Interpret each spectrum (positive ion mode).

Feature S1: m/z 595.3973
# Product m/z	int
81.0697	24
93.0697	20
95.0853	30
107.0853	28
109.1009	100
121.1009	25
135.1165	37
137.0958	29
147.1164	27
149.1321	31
Composition C37H55O6+; not identified further. It comes off at 9.0 min.
Peak assignments: 149.1321 C11H17+; 147.1164 C11H15+; 137.0958 C9H13O+; 135.1165 C10H15+; 109.1009 C8H13+; 107.0853 C8H11+; 95.0853 C7H11+; 93.0697 C7H9+; 81.0697 C6H9+

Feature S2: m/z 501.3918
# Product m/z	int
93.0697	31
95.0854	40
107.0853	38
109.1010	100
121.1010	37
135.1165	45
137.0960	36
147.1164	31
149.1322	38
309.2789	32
Composition C32H53O4+; not identified further. It comes off at 9.0 min.
Peak assignments: 309.2789 C20H37O2+ loss of C12H16O2; 149.1322 C11H17+; 147.1164 C11H15+; 137.0960 C9H13O+; 135.1165 C10H15+; 109.1010 C8H13+; 107.0853 C8H11+; 95.0854 C7H11+; 93.0697 C7H9+

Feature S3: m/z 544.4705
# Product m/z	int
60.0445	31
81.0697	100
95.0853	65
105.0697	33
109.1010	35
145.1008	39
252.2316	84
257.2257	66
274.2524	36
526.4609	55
Composition C35H62NO3+; not identified further. It comes off at 9.2 min.
Peak assignments: 526.4609 C35H60NO2+ loss of H2O; 274.2524 C19H32N+; 257.2257 C19H29+; 252.2316 C16H30NO+; 145.1008 C11H13+; 109.1010 C8H13+; 105.0697 C8H9+; 95.0853 C7H11+; 81.0697 C6H9+; 60.0445 C2H6NO+

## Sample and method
Source: Alternaria
Instrument: Q Exactive
Method: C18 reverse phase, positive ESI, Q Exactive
Time: 3 weeks
Material: fungal culture extract
Extract: ethyl acetate
Project: Chemical and Genetic Fungal Diversity
